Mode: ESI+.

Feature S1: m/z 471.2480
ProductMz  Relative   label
81.070     13.9       C6H9+
83.086     5.4        C6H11+
93.070     4.0        C7H9+
95.086     13.0       C7H11+
109.101    6.6        C8H13+
134.982    100.0      CH5NaO4P+
337.273    34.3       C21H37O3+ loss of CH4NaO4P
338.277    10.0
359.255    7.7        C21H36NaO3+ loss of CH5O4P
471.248    33.6       precursor
ID: Ion C22H41NaO7P+, likely [M+Na]+ of C22H41O7P; structure open. Eluted at 316 s.
Ranked candidates for C22H41O7P [M+Na]+: CCCCCC=CCC=CCCCCCCCC(=O)OCC(O)COP(=O)(O)OC: 0.43; CCCCCC=CCC=CCCCCCCCC(=O)OC(CO)COP(=O)(O)OC (in silico): 0.06; other: 0.51

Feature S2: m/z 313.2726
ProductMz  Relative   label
81.070     22.0       C6H9+
83.086     16.4       C6H11+
85.101     27.8       C6H13+
86.105     1.6
89.060     5.7
91.055     1.7        C7H7+
93.071     2.4        C7H9+
95.086     31.0       C7H11+
96.090     2.3
97.101     10.4       C7H13+
103.076    2.7        C5H11O2+
105.071    1.6
109.101    17.1       C8H13+
110.106    1.9
111.118    2.5
118.086    3.0
121.102    2.5
123.117    8.0
125.134    1.5
133.103    2.6
137.134    2.6
163.150    1.5
239.237    3.8        C16H31O+ loss of C3H6O2
257.247    6.6        C16H33O2+ loss of C3H4O
258.255    2.5
272.058    6.5
279.235    2.0
313.273    100.0      precursor
ID: The ion is C19H37O3+. Possibly formed in the source. Eluted at 325 s.

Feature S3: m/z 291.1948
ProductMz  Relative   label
79.054     38.9       C6H7+
81.070     35.3       C6H9+
83.086     11.8       C6H11+
91.054     14.9       C7H7+
93.070     69.9       C7H9+ loss of C11H18O3
95.085     28.3       C7H11+ loss of C11H16O3
97.101     9.6        C7H13+ loss of C11H14O3
105.070    15.2       C8H9+ loss of C10H18O3
107.085    50.4       C8H11+ loss of C10H16O3
109.101    17.3       C8H13+ loss of C10H14O3
119.085    22.2       C9H11+ loss of C9H16O3
121.101    51.2       C9H13+ loss of C9H14O3
131.085    10.8       C10H11+ loss of C8H16O3
133.101    18.8       C10H13+ loss of C8H14O3
135.117    54.6       C10H15+ loss of C8H12O3
145.101    10.9       C11H13+ loss of C7H14O3
147.117    15.7       C11H15+ loss of C7H12O3
149.096    8.2        C10H13O+ loss of C8H14O2
149.132    33.6       C11H17+ loss of C7H10O3
159.117    8.6        C12H15+ loss of C6H12O3
161.133    11.2       C12H17+ loss of C6H10O3
163.148    11.2       C12H19+ loss of C6H8O3
175.148    8.1        C13H19+ loss of C5H8O3
209.117    10.8       C12H17O3+ loss of C6H10
237.112    28.1
259.205    9.6
273.185    9.0        C18H25O2+ loss of H2O
291.195    100.0      precursor
ID: The ion is C18H27O3+. Eluted at 317 s.

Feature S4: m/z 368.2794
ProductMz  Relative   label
79.054     32.4       C6H7+
81.070     100.0      C6H9+
83.086     27.0       C6H11+
93.070     44.5       C7H9+
95.086     42.7       C7H11+
97.101     35.4       C7H13+
100.112    39.0
105.070    27.0       C8H9+
107.086    57.3       C8H11+
109.101    37.9       C8H13+
113.096    31.8       C7H13O+
119.085    35.6       C9H11+
121.101    54.6       C9H13+
123.081    23.6       C8H11O+
125.096    53.7       C8H13O+
135.080    50.2       C9H11O+
137.096    49.3       C9H13O+
139.112    23.8       C9H15O+
145.101    34.5       C11H13+
149.096    35.7       C10H13O+
163.075    39.3       C10H11O2+
163.112    26.7       C11H15O+
167.107    22.9       C10H15O2+
199.132    31.3       C11H19O3+ loss of C10H19NO
203.130    22.9
289.179    35.0
291.194    38.1       C18H27O3+ loss of C3H11NO
305.210    39.1       C19H29O3+ loss of C2H9NO
ID: The ion is C21H38NO4+. Eluted at 319 s.

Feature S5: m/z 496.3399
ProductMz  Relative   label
86.097     16.2       C5H12N+
104.107    81.2       C5H14NO+
105.110    4.3
125.000    7.0        C2H6O4P+
184.073    100.0      C5H15NO4P+
185.077    5.3
478.329    6.2        C24H49NO6P+ loss of H2O
496.340    15.3       precursor
ID: LPC 16:0, C24H50NO7P, [M+H]+; lysophosphatidylcholine by its class-specific fragments. The spectrum gives chain length, not branching or attachment site. Eluted at 309 s.

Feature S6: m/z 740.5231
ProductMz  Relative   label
79.054     11.6       C6H7+
81.070     50.5       C6H9+
83.086     11.2       C6H11+
91.054     8.2        C7H7+
93.070     17.4       C7H9+
95.086     44.1       C7H11+
97.101     5.8        C7H13+
105.070    6.9        C8H9+
107.086    10.3       C8H11+
109.101    21.2       C8H13+
119.086    6.9        C9H11+
121.101    11.8       C9H13+
123.117    10.8
133.101    9.2        C10H13+
135.117    7.1        C10H15+
147.117    6.6        C11H15+
161.133    5.5        C12H17+
184.073    7.8        C5H15NO4P+
263.237    8.1        C18H31O+
306.278    88.7       C20H36NO+
307.282    20.8
308.293    8.3        C20H38NO+
337.273    25.8       C21H37O3+
338.277    5.8
447.348    5.2        C28H47O4+
599.503    100.0      C39H67O4+ loss of C2H8NO4P
600.507    53.9
601.511    8.7
ID: The ion is C41H75NO8P+. Eluted at 320 s.

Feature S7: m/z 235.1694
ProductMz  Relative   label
79.054     1.6        C6H7+ loss of C9H16O2
81.070     4.7        C6H9+ loss of C9H14O2
83.086     1.0        C6H11+ loss of C9H12O2
91.054     2.9        C7H7+ loss of C8H16O2
93.070     3.8        C7H9+ loss of C8H14O2
95.049     2.8        C6H7O+ loss of C9H16O
95.085     3.6        C7H11+ loss of C8H12O2
105.070    2.3        C8H9+ loss of C7H14O2
107.086    3.3        C8H11+ loss of C7H12O2
109.065    1.3        C7H9O+ loss of C8H14O
109.101    2.1        C8H13+ loss of C7H10O2
119.086    1.8        C9H11+ loss of C6H12O2
121.101    2.0        C9H13+ loss of C6H10O2
123.045    1.4
123.081    1.6        C8H11O+ loss of C7H12O
123.118    1.0
131.087    1.6
133.101    3.9        C10H13+ loss of C5H10O2
135.118    1.1
147.119    1.0
151.114    1.1
163.114    1.1
177.057    1.2
178.049    1.2
179.107    21.2       C11H15O2+ loss of C4H8
180.110    3.0
196.061    1.4
235.169    100.0      precursor
ID: Ion C15H23O2+, likely [M+H]+ of C15H22O2; structure open. Eluted at 313 s.
Ranked candidates for C15H22O2 [M+H]+: 3,5-Ditert-butyl-4-hydroxybenzaldehyde, CC(C)(C)c1cc(C=O)cc(C(C)(C)C)c1O: 0.30; 3,5-Di-tert-butylsalicylaldehyde, CC(C)(C)c1cc(C=O)c(O)c(C(C)(C)C)c1: 0.08; other: 0.62

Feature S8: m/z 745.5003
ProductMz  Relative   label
79.054     14.5       C6H7+
81.070     31.5       C6H9+
83.086     14.3       C6H11+
85.101     12.2       C6H13+
91.054     8.8        C7H7+
93.070     23.9       C7H9+
95.086     35.1       C7H11+
97.101     9.7        C7H13+
105.070    7.4        C8H9+
107.086    13.4       C8H11+
109.101    21.4       C8H13+
119.086    8.0        C9H11+
121.101    16.6       C9H13+
123.117    8.2
131.086    4.8        C10H11+
133.101    6.5        C10H13+
135.117    9.7        C10H15+
145.103    5.1
149.133    4.7        C11H17+
184.073    5.8
239.237    5.4        C16H31O+
261.221    6.3        C18H29O+
313.273    10.7       C19H37O3+
335.258    5.3        C21H35O3+
447.345    6.0        C28H47O4+
573.488    100.0      C37H65O4+ loss of C3H9O6P
574.491    48.1
575.495    7.9
ID: Ion C40H74O10P+, likely [M+H]+ of C40H73O10P; structure open. Eluted at 320 s.

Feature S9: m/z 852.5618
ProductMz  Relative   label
79.054     6.2        C6H7+
81.070     31.7       C6H9+
83.086     12.9       C6H11+
85.101     10.0       C6H13+
93.070     8.1        C7H9+
95.086     36.2       C7H11+
97.101     7.2        C7H13+
107.086    5.4        C8H11+
109.101    19.8       C8H13+
121.101    4.8        C9H13+
123.117    10.8
133.101    4.1        C10H13+
239.237    4.2        C16H31O+
263.237    4.1        C18H31O+
447.346    4.1        C28H47O4+
575.503    100.0      C37H67O4+
576.507    46.9
577.509    8.2
ID: Lipid: PI 34:2 (C43H79O13P, [M+NH4]+). Eluted at 320 s.

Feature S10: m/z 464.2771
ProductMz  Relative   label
79.054     5.6        C6H7+
81.070     16.9       C6H9+
83.086     17.1       C6H11+
93.070     8.5        C7H9+
95.086     14.4       C7H11+
97.101     14.9       C7H13+
98.984     23.3       H4O4P+
107.086    7.9        C8H11+
109.101    7.5        C8H13+
111.117    4.9        C8H15+
113.000    15.4       CH6O4P+
121.101    12.1       C9H13+
135.117    9.0        C10H15+
137.000    5.0        C3H6O4P+
140.068    9.4
149.133    4.2        C11H17+
155.010    60.3       C3H8O5P+
169.026    19.1       C4H10O5P+
237.221    7.6        C16H29O+
261.221    4.1        C18H29O+
311.257    100.0      C19H35O3+ loss of C3H8NO4P
312.261    17.0
335.258    42.6       C21H35O3+ loss of CH8NO4P
336.261    13.1
447.251    15.6       C22H40O7P+ loss of NH3
447.345    4.9
ID: Ion C22H43NO7P+, likely [M+NH4]+ of C22H39O7P; structure open. Class: Glycerophospholipids. Another ion of the same compound would help confirm this. Eluted at 307 s.

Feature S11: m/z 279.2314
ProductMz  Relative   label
79.054     7.7        C6H7+
81.070     94.2       C6H9+ loss of C12H22O2
82.073     7.0
83.086     8.7        C6H11+ loss of C12H20O2
91.054     5.8        C7H7+ loss of C11H24O2
93.070     13.0       C7H9+ loss of C11H22O2
95.086     100.0      C7H11+ loss of C11H20O2
96.089     9.2
97.101     5.9        C7H13+ loss of C11H18O2
105.070    6.7        C8H9+ loss of C10H22O2
107.085    13.2       C8H11+ loss of C10H20O2
109.101    62.0       C8H13+ loss of C10H18O2
110.104    5.5
119.085    6.1        C9H11+ loss of C9H20O2
121.101    16.6       C9H13+ loss of C9H18O2
123.117    36.3
131.086    9.6        C10H11+ loss of C8H20O2
133.101    7.8        C10H13+ loss of C8H18O2
135.117    11.1       C10H15+ loss of C8H16O2
137.132    13.8       C10H17+ loss of C8H14O2
147.117    7.7        C11H15+ loss of C7H16O2
149.132    8.7        C11H17+ loss of C7H14O2
159.117    6.6
163.148    5.7        C12H19+ loss of C6H12O2
173.133    12.5
187.148    6.4
247.205    5.9
279.231    36.1       precursor
ID: Lipid FA 18:3 (C18H30O2, [M+H]+), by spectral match. Class: fatty acid. Eluted at 312 s.

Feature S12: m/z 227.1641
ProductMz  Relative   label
79.054     25.7       C6H7+ loss of C7H16O3
81.070     100.0      C6H9+ loss of C7H14O3
82.073     6.4
83.049     7.5        C5H7O+ loss of C8H16O2
83.086     20.3       C6H11+ loss of C7H12O3
85.065     8.2        C5H9O+ loss of C8H14O2
91.054     17.9       C7H7+ loss of C6H16O3
93.070     74.5       C7H9+ loss of C6H14O3
94.073     6.7
95.049     6.3        C6H7O+ loss of C7H16O2
95.086     32.7       C7H11+ loss of C6H12O3
97.065     18.6       C6H9O+ loss of C7H14O2
99.080     7.1        C6H11O+ loss of C7H12O2
105.070    6.3        C8H9+ loss of C5H14O3
107.086    40.4       C8H11+ loss of C5H12O3
109.101    5.0        C8H13+ loss of C5H10O3
111.080    13.4       C7H11O+ loss of C6H12O2
117.070    16.4       C9H9+ loss of C4H14O3
121.101    28.9       C9H13+ loss of C4H10O3
131.085    18.0       C10H11+ loss of C3H12O3
133.101    26.1       C10H13+ loss of C3H10O3
135.117    32.4       C10H15+ loss of C3H8O3
149.133    94.5       C11H17+ loss of C2H6O3
150.136    14.0
159.117    47.7       C12H15+ loss of CH8O3
160.120    7.9
177.127    21.6       C12H17O+ loss of CH6O2
195.138    29.6       C12H19O2+ loss of CH4O
ID: The ion is C13H23O3+. Eluted at 312 s.

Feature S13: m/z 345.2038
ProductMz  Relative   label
95.086     1.4        C7H11+
261.146    1.5        C14H22NaO3+ loss of C5H8O
327.193    25.3       C19H28NaO3+ loss of H2O
328.196    6.1
345.204    100.0      precursor
ID: Ion C19H30NaO4+, likely [M+Na]+ of C19H30O4; structure open. Eluted at 324 s.

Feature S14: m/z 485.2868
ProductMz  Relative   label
81.070     7.2
83.086     4.4
85.101     8.2
95.086     9.1
98.984     4.5
102.091    4.9
109.101    6.1        C8H13+
123.117    4.6
155.010    10.7       C3H8O5P+
313.238    4.3
313.273    100.0      C19H37O3+ loss of C3H9O6P
314.276    26.0
ID: Level 3: C22H45O9P | [M+H]+ | LPG 16:0 or isomer. (lysophosphatidylglycerol). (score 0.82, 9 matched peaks). Eluted at 314 s.

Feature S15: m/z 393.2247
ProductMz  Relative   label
96.018     5.3
135.042    8.4        C6H8NaO2+
209.115    4.3        C10H18NaO3+ loss of C10H16O3
219.099    100.0      C11H16NaO3+ loss of C9H18O3
220.103    14.7
221.115    7.2        C11H18NaO3+ loss of C9H16O3
345.204    8.1        C19H30NaO4+ loss of CH4O2
361.198    4.4        C19H30NaO5+ loss of CH4O
393.225    46.3       precursor
ID: Ion C20H34NaO6+, likely [M+Na]+ of C20H34O6; structure open. Eluted at 307 s.

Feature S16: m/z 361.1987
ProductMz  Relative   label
287.161    4.9        C16H24NaO3+ loss of C3H6O2
315.156    100.0      C17H24NaO4+ loss of C2H6O
316.160    22.8
361.199    25.3       precursor
ID: Ion C19H30NaO5+, likely [M+Na]+ of C19H30O5; structure open. Eluted at 308 s.

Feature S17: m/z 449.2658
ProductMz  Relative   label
79.054     5.9        C6H7+
81.070     27.5       C6H9+
83.086     10.6       C6H11+
91.054     4.8        C7H7+
93.070     9.8        C7H9+
95.085     29.0       C7H11+
97.101     7.4        C7H13+
105.070    5.5        C8H9+
107.085    7.9        C8H11+
109.101    16.0       C8H13+
113.000    59.4       CH6O4P+
119.086    6.9        C9H11+
121.101    9.1        C9H13+
123.117    6.8
133.101    6.9        C10H13+
135.117    5.5        C10H15+
147.117    5.1        C11H15+
169.026    94.7       C4H10O5P+
170.030    4.7
187.037    6.2        C4H12O6P+
245.226    6.6        C18H29+
263.237    9.6        C18H31O+ loss of C4H11O6P
337.273    100.0      C21H37O3+ loss of CH5O4P
338.277    27.6
447.346    6.2
ID: Ion C22H42O7P+, likely [M+H]+ of C22H41O7P; structure open. Class: Glycerophospholipids. Eluted at 322 s.
Ranked candidates for C22H41O7P [M+H]+: CCCCCC=CCC=CCCCCCCCC(=O)OCC(O)COP(=O)(O)OC: 0.44; CCCCCC=CCC=CCCCCCCCC(=O)OC(CO)COP(=O)(O)OC (in silico): 0.05; other: 0.51

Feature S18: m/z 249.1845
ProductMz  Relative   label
79.054     5.8        C6H7+ loss of C10H18O2
81.070     3.3        C6H9+ loss of C10H16O2
91.054     5.5        C7H7+ loss of C9H18O2
93.070     22.0       C7H9+ loss of C9H16O2
95.085     5.0        C7H11+ loss of C9H14O2
107.085    4.7        C8H11+ loss of C8H14O2
109.101    2.8        C8H13+ loss of C8H12O2
119.086    3.6        C9H11+ loss of C7H14O2
121.101    8.5        C9H13+ loss of C7H12O2
133.065    2.5        C9H9O+ loss of C7H16O
133.101    4.6        C10H13+ loss of C6H12O2
137.060    9.1        C8H9O2+ loss of C8H16
193.122    61.1       C12H17O2+ loss of C4H8
194.126    9.0
249.185    100.0      precursor
ID: Ion C16H25O2+, likely [M+H]+ of C16H24O2; structure open. Eluted at 313 s.

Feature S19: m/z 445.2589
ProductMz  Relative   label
79.054     30.2       C6H7+
81.070     86.1       C6H9+
83.049     55.3       C5H7O+
91.055     34.8       C7H7+
93.070     53.5       C7H9+
95.050     36.0       C6H7O+
95.086     56.3       C7H11+
105.070    32.6       C8H9+
107.049    40.7       C7H7O+
107.086    34.3       C8H11+
109.101    27.3       C8H13+
119.086    26.9       C9H11+
131.087    29.3
133.101    33.6       C10H13+
135.082    39.9
135.117    41.5       C10H15+
149.135    32.5
153.055    100.0      C8H9O3+
159.117    51.3       C12H15+
161.096    33.9       C11H13O+
177.128    56.3       C12H17O+
181.086    30.5       C10H13O3+
187.112    35.7       C13H15O+
189.091    45.8       C12H13O2+
193.086    44.8       C11H13O3+
207.105    37.4
273.185    24.0       C18H25O2+ loss of C8H12O4
413.231    46.1       C25H33O5+ loss of CH4O
ID: The ion is C26H37O6+. Eluted at 317 s.

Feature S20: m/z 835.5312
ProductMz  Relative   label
79.054     6.5        C6H7+
81.070     38.3       C6H9+
83.086     14.2       C6H11+
85.101     12.0       C6H13+
91.054     4.4        C7H7+
93.070     9.1        C7H9+
95.086     41.8       C7H11+
97.101     9.4        C7H13+
105.070    4.1        C8H9+
107.086    7.3        C8H11+
109.101    20.3       C8H13+
119.085    4.3        C9H11+
121.101    7.2        C9H13+
123.117    11.7
133.101    5.2        C10H13+
135.117    5.1        C10H15+
137.132    5.1        C10H17+
239.237    6.0        C16H31O+
263.237    5.2        C18H31O+
313.273    9.9        C19H37O3+
447.347    5.9        C28H47O4+
574.492    4.4
575.503    100.0      C37H67O4+
576.507    49.3
577.510    8.0
ID: Ion C43H80O13P+, likely [M+H]+ of C43H79O13P; structure open. Class: Glycerophospholipids. Eluted at 320 s.

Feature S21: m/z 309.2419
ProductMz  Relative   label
79.054     33.2       C6H7+
81.070     61.4       C6H9+
83.086     28.5       C6H11+
91.054     25.0       C7H7+
93.070     67.8       C7H9+
95.049     23.0       C6H7O+
95.086     58.6       C7H11+
97.101     29.0       C7H13+
99.080     56.3       C6H11O+
105.070    30.1       C8H9+
107.086    49.6       C8H11+
109.101    34.5       C8H13+
119.086    27.8       C9H11+ loss of C10H22O3
121.101    44.0       C9H13+ loss of C10H20O3
125.096    25.1       C8H13O+ loss of C11H20O2
133.101    33.8       C10H13+ loss of C9H20O3
135.117    34.5       C10H15+ loss of C9H18O3
145.101    23.5       C11H13+ loss of C8H20O3
147.117    29.0       C11H15+ loss of C8H18O3
149.135    21.5
151.112    40.1       C10H15O+ loss of C9H18O2
161.133    30.5       C12H17+ loss of C7H16O3
163.112    24.2
259.205    19.1       C18H27O+ loss of CH6O2
277.216    100.0      C18H29O2+ loss of CH4O
278.217    27.4
291.200    51.0
309.245    21.0       precursor
ID: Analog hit: FA 18:3;O | [M+H]+ | delta +14.0157 | +CH2. (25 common, 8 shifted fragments) Likely C19H32O3, observed as [M+H]+. The formula is firmer than the structure. Eluted at 319 s.

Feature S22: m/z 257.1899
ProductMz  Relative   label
81.070     14.6       C6H9+ loss of C12H16O
93.070     8.0        C7H9+ loss of C11H16O
95.086     13.5       C7H11+ loss of C11H14O
105.070    10.1       C8H9+ loss of C10H16O
109.101    8.7        C8H13+ loss of C10H12O
117.070    18.1       C9H9+ loss of C9H16O
119.086    8.7        C9H11+ loss of C9H14O
129.070    16.1       C10H9+ loss of C8H16O
131.086    53.3       C10H11+ loss of C8H14O
133.102    9.3        C10H13+ loss of C8H12O
140.107    8.3
143.086    15.5       C11H11+ loss of C7H14O
145.101    87.5       C11H13+ loss of C7H12O
146.105    13.2
155.086    8.2        C12H11+ loss of C6H14O
157.101    30.5       C12H13+ loss of C6H12O
159.117    51.6       C12H15+ loss of C6H10O
160.121    7.9
169.101    16.9       C13H13+ loss of C5H12O
171.117    36.8       C13H15+ loss of C5H10O
173.133    36.7       C13H17+ loss of C5H8O
183.117    25.5       C14H15+ loss of C4H10O
185.135    11.2
197.133    20.5       C15H17+ loss of C3H8O
211.151    8.0
239.180    52.7       C18H23+ loss of H2O
240.183    11.7
257.190    100.0      precursor
ID: The ion is C18H25O+. Eluted at 311 s.

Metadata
Species: Zea mays with Bacillus subtilis
Instrument: Q-Exactive
Preparation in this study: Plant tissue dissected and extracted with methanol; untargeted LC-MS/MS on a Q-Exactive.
Material: corn plant tissue
Treatment: Bacillus subtilis inoculation
Extract: methanol
Dataset: Corn-Bacillus Interaction V
Keywords: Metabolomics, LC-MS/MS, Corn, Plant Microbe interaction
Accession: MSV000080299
